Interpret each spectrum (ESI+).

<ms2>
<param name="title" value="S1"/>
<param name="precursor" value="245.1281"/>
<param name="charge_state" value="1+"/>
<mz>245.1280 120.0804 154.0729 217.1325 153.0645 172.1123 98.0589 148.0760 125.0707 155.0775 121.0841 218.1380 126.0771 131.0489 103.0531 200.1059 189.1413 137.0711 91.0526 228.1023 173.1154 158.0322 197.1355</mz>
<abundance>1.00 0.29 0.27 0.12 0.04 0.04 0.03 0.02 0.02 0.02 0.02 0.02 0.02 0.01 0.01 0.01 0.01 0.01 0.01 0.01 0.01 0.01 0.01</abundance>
<ann>"C14H17N2O2+ precursor" "C8H10N+ (loss of C6H7NO2)" "C7H10N2O2+•" "C13H17N2O+ (loss of CO)" "C7H9N2O2+ (loss of C7H8)" "C12H14N+ (loss of C2H3NO2)" "C5H8NO+ (loss of C9H9NO)" "C9H10NO+ (loss of C5H7NO)" "C6H9N2O+ (loss of C8H8O)" "" "" "" "" "C9H7O+ (loss of C5H10N2O)" "C8H7+ (loss of C6H10N2O2)" "" "" "" "" "" "" "" ""</ann>
</ms2>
Ion formula C14H17N2O2+; adduct and structure open. Likely class: Carboxylic acids and derivatives. Elutes at 2.5 min.

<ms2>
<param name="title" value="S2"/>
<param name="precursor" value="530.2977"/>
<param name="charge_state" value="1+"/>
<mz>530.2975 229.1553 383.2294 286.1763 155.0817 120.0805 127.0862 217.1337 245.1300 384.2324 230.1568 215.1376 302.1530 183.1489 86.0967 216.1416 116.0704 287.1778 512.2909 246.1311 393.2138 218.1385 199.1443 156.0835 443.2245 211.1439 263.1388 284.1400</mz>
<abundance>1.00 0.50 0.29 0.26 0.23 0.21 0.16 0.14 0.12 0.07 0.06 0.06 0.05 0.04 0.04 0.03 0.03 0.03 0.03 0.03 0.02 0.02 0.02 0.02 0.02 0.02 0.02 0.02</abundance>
<ann>"C27H40N5O6+ precursor" "C11H21N2O3+" "" "C13H24N3O4+" "C7H11N2O2+" "C8H10N+" "C6H11N2O+" "C13H17N2O+" "C19H17+" "" "" "C10H19N2O3+" "" "C10H19N2O+" "C5H12N+" "" "C5H10NO2+" "" "" "" "" "" "C10H19N2O2+" "" "" "" "" ""</ann>
</ms2>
Ion C27H40N5O6+, likely [M+H]+ of C27H39N5O6; structure open. Elutes at 2.6 min.
Structure candidates for C27H39N5O6 [M+H]+, most likely first: CCC(C)C(NC(=O)C1CCCN1C(=O)CNC(=O)C1CCCN1C(=O)C(N)Cc1ccccc1)C(=O)O (0.30); CC(C)CC(NC(=O)C1CCCN1C(=O)CNC(=O)C1CCCN1C(=O)C(N)Cc1ccccc1)C(=O)O (in silico) (0.07); something else (0.63)

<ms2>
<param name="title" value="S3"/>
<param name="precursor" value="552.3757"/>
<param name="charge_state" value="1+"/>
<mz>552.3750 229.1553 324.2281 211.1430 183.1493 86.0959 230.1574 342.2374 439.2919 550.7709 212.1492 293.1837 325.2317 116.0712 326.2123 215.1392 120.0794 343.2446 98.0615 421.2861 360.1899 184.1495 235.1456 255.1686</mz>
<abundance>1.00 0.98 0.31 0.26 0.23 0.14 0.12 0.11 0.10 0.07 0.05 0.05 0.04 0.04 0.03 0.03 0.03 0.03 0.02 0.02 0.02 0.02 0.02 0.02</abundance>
<ann>"C28H50N5O6+ precursor" "C11H21N2O3+" "C17H30N3O3+" "C11H19N2O2+" "C10H19N2O+" "C5H12N+" "" "C17H32N3O4+" "" "" "" "" "" "C5H10NO2+" "" "" "" "" "" "" "" "" "" ""</ann>
</ms2>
Ion C28H50N5O6+, likely [M+H]+ of C28H49N5O6; structure open. Elutes at 2.8 min.
Structure candidates for C28H49N5O6 [M+H]+, most likely first: CC(C)CC(N)C(=O)N1CCCC1C(=O)NC(CC(C)C)C(=O)N1CCCC1C(=O)NC(CC(C)C)C(=O)O (0.33); CCC(C)C(N)C(=O)N1CCCC1C(=O)NC(C(=O)N1CCCC1C(=O)NC(C(=O)O)C(C)CC)C(C)CC (in silico) (0.10); something else (0.57)

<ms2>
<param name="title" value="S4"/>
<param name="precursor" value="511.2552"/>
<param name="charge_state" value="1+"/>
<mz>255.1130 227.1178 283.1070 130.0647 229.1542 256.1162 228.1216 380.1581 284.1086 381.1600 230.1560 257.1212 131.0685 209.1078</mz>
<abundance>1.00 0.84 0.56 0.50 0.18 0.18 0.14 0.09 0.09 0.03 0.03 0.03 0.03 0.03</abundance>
<ann>"C15H15N2O2+" "C14H15N2O+" "C16H15N2O3+" "C9H8N+" "C11H21N2O3+" "" "" "C21H22N3O4+ (loss of C6H13NO2)" "" "" "" "" "" ""</ann>
</ms2>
Ion C27H35N4O6+, likely [M+H]+ of C27H34N4O6; structure open. Elutes at 3.0 min.

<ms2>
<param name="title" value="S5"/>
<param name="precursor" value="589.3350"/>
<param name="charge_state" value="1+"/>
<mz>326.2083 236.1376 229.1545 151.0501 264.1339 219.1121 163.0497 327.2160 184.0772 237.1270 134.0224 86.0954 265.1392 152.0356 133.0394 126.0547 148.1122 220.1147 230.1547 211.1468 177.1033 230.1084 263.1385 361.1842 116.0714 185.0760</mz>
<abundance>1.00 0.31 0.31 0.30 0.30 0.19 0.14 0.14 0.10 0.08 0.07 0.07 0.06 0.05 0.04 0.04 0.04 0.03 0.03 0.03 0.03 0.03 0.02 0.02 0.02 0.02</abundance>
<ann>"" "C12H18N3O2+" "C11H21N2O3+" "C7H7N2O2+" "C13H18N3O3+" "C12H15N2O2+" "C8H7N2O2+" "" "" "C17H17O+" "C7H4NO2+" "C5H12N+" "" "" "C7H5N2O+" "" "" "" "" "" "" "" "" "" "" ""</ann>
</ms2>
Ion C29H45N6O7+, likely [M+H]+ of C29H44N6O7; structure open. Elutes at 3.0 min.

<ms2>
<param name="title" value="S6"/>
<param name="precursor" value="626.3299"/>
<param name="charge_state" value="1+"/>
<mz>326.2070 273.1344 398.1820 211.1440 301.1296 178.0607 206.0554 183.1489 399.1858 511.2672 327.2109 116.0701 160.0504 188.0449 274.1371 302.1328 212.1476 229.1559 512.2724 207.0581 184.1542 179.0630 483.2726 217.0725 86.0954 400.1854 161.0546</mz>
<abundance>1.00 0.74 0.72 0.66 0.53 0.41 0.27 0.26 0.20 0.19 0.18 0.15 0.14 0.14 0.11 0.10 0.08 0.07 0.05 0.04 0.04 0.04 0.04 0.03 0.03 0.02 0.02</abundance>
<ann>"" "" "C20H24N5O4+" "C11H19N2O2+" "" "C8H8N3O2+" "C9H8N3O3+" "C10H19N2O+" "" "" "" "C5H10NO2+" "C8H6N3O+" "C9H6N3O2+" "" "" "" "" "" "" "" "" "" "" "" "" ""</ann>
</ms2>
Ion C31H44N7O7+, likely [M+H]+ of C31H43N7O7; structure open. Elutes at 3.1 min.

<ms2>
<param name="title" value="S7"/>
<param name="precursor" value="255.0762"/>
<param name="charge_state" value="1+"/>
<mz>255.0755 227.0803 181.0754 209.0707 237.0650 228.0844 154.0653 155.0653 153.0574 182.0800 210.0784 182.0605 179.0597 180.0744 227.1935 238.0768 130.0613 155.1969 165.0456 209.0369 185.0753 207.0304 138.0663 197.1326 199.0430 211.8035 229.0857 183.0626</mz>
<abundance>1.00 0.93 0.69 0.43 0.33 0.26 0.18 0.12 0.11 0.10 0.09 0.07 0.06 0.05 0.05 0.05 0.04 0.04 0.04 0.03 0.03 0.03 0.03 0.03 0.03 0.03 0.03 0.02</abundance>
<ann>"C14H11N2O3+ precursor" "C13H11N2O2+ (loss of CO)" "C12H9N2+ (loss of C2H2O3)" "C13H9N2O+ (loss of CH2O2)" "C14H9N2O2+ (loss of H2O)" "" "C11H8N+ (loss of C3H3NO3)" "" "C11H7N+•" "" "" "C12H8NO+ (loss of C2H3NO2)" "C12H7N2+ (loss of C2H4O3)" "" "" "" "" "" "" "" "" "" "" "" "" "" "" ""</ann>
</ms2>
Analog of 11-Hydroxycanthin-6-one (O=c1cccc2c1c1cc[nH]c3ccc(=O)n2c31); mass difference +18.0106, +H2O. (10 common, 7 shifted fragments) That gives C14H11N2O3+. The formula is firmer than the structure. Elutes at 3.1 min.

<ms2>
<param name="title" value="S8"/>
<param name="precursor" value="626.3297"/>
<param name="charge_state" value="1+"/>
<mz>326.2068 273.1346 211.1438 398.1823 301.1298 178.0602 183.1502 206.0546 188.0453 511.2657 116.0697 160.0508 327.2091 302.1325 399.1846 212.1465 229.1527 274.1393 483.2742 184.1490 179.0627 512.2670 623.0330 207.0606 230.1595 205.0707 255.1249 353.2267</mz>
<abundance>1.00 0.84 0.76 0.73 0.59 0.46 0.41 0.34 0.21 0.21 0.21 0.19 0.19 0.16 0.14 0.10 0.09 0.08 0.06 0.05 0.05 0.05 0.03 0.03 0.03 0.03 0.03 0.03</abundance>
<ann>"" "C14H17N4O2+" "C11H19N2O2+" "C20H24N5O4+" "C15H17N4O3+" "C8H8N3O2+" "" "C9H8N3O3+" "C9H6N3O2+" "" "C5H10NO2+" "C8H6N3O+" "" "" "" "" "" "" "" "" "" "" "" "" "" "" "" ""</ann>
</ms2>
Ion C31H44N7O7+, likely [M+H]+ of C31H43N7O7; structure open. Elutes at 3.1 min.

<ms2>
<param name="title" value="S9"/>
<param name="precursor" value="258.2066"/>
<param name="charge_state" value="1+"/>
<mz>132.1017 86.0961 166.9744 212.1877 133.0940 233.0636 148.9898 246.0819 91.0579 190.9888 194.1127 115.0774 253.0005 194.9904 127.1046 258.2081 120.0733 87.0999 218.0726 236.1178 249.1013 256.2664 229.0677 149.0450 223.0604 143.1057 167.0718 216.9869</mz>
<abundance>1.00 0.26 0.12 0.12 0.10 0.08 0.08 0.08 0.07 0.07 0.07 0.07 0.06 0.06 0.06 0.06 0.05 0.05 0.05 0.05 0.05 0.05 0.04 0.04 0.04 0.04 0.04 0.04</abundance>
<ann>"C6H14NO2+ (loss of C8H14O)" "C5H12N+ (loss of C9H16O3)" "" "" "" "" "" "" "" "" "" "" "" "" "" "C14H28NO3+ precursor" "" "" "" "" "" "" "" "" "" "" "" ""</ann>
</ms2>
Ion C14H28NO3+, likely [M+H]+ of C14H27NO3; structure open. Likely class: Carboxylic acids and derivatives. Elutes at 3.7 min.
Structure candidates for C14H27NO3 [M+H]+, most likely first: Leu-C8:0, CCCCCCCC(=O)NC(CC(C)C)C(=O)O (0.42); 3-methyl-2-(octanoylamino)pentanoic acid, CCCCCCCC(=O)NC(C(=O)O)C(C)CC (in silico) (0.04); something else (0.54)

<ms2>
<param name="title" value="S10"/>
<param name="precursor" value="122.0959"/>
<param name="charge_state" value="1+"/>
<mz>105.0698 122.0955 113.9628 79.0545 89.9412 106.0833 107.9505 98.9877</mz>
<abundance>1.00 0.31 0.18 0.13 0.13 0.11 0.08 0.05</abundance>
<ann>"C8H9+ (loss of NH3)" "C8H12N+ precursor" "" "C6H7+ (loss of C2H5N)" "" "" "" ""</ann>
</ms2>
Ion formula C8H12N+; adduct and structure open. Elutes at 4.6 min.

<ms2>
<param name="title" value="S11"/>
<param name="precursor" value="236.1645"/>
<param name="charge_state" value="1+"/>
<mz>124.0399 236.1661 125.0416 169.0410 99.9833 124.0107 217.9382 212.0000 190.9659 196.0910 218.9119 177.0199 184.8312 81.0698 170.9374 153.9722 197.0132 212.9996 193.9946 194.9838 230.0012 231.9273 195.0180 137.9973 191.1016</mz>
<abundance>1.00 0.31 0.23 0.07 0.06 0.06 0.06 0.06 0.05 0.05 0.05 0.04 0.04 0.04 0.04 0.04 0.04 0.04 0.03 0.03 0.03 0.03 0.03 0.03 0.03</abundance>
<ann>"C6H6NO2+ (loss of C8H16)" "C14H22NO2+ precursor" "" "" "" "" "" "" "" "" "" "" "" "C6H9+ (loss of C8H13NO2)" "" "" "" "" "" "" "" "" "" "" ""</ann>
</ms2>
Ion formula C14H22NO2+; adduct and structure open. Elutes at 4.8 min.
Structure candidates for C14H21NO2 [M+H]+, most likely first: octyl pyridine-4-carboxylate, CCCCCCCCOC(=O)c1ccncc1 (0.11); 2-methyl-heptyl isonicotinate, CCCCCC(C)COC(=O)c1ccncc1 (0.09); something else (0.80)

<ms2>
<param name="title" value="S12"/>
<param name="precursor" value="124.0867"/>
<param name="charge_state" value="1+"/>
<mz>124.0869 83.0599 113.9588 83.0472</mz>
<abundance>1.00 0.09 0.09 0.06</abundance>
<ann>"C6H10N3+ precursor" "C4H7N2+ (loss of C2H3N)" "" ""</ann>
</ms2>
Ion formula C6H10N3+; adduct and structure open. Elutes at 6.0 min.

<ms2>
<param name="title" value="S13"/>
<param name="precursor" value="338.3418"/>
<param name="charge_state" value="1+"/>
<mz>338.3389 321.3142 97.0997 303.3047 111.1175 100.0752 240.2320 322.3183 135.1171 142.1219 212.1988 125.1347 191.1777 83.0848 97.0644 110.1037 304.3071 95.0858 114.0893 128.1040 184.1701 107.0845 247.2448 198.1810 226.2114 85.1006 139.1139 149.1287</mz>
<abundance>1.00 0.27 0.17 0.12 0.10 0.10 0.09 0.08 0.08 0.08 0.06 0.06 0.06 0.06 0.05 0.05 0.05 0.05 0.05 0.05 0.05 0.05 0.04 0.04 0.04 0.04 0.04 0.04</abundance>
<ann>"C22H44NO+ precursor" "C22H41O+ (loss of NH3)" "C7H13+" "C22H39+ (loss of H2O + NH3)" "C8H15+" "C5H10NO+" "C15H30NO+ (loss of C7H14)" "" "C10H15+" "C8H16NO+ (loss of C14H28)" "C13H26NO+ (loss of C9H18)" "" "" "C6H11+" "C6H9O+" "" "" "C7H11+" "" "" "C11H22NO+ (loss of C11H22)" "C8H11+" "" "" "" "C6H13+" "" ""</ann>
</ms2>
Ion C22H44NO+, likely [M+H]+ of C22H43NO; structure open. Likely class: Fatty Acyls. Elutes at 7.7 min.

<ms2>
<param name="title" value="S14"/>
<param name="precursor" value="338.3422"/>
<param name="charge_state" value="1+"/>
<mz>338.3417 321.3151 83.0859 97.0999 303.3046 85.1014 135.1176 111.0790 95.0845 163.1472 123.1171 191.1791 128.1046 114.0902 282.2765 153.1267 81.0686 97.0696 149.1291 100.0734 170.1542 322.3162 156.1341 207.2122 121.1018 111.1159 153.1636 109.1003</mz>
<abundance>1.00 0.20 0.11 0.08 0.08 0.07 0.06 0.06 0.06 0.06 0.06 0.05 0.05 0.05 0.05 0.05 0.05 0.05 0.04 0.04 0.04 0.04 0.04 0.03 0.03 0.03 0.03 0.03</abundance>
<ann>"C22H44NO+ precursor" "C22H41O+ (loss of NH3)" "C6H11+" "C7H13+" "C22H39+ (loss of H2O + NH3)" "C6H13+" "C10H15+" "C7H11O+" "C7H11+" "C12H19+ (loss of C10H25NO)" "C9H15+" "" "" "C6H12NO+" "C18H36NO+ (loss of C4H8)" "C10H17O+ (loss of C12H27N)" "C6H9+" "" "" "" "C10H20NO+ (loss of C12H24)" "" "" "" "C9H13+" "C8H15+" "C11H21+ (loss of C11H23NO)" "C8H13+"</ann>
</ms2>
Ion C22H44NO+, likely [M+H]+ of C22H43NO; structure open. Elutes at 7.7 min.

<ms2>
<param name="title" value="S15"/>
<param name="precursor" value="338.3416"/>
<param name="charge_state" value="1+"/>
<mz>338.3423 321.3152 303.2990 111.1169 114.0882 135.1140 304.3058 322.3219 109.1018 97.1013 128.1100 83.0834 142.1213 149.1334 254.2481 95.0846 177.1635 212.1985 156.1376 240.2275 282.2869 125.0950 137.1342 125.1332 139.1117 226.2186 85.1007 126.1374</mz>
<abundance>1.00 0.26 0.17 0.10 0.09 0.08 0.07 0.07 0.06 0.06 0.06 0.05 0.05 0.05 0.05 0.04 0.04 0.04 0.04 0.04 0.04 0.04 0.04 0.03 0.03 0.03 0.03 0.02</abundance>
<ann>"C22H44NO+ precursor" "C22H41O+ (loss of NH3)" "" "C8H15+" "" "" "" "" "C8H13+" "C7H13+" "" "" "C8H16NO+ (loss of C14H28)" "" "C16H32NO+ (loss of C6H12)" "C7H11+" "C13H21+ (loss of C9H23NO)" "" "C9H18NO+ (loss of C13H26)" "" "" "C8H13O+" "" "C9H17+" "C9H15O+ (loss of C13H29N)" "" "C6H13+" ""</ann>
</ms2>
Ion C22H44NO+, likely [M+H]+ of C22H43NO; structure open. Likely class: Fatty Acyls. Elutes at 7.8 min.

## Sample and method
Organism listed for the study: Homo sapiens
Acquired on: maXis
Preparation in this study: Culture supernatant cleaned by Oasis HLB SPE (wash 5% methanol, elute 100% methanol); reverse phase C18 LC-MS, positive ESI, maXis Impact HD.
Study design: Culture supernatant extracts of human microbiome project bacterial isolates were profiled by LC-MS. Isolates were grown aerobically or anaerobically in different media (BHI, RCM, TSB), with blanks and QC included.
This injection: method: C18 reverse phase, positive ESI, maXis Impact HD; extract: SPE, 100% methanol elution; strain: Lactobacillus gasseri EX336960VC13; setting: anaerobic; medium: tryptic soy broth; material: culture supernatant
Data set: HMP cultures full set
Repository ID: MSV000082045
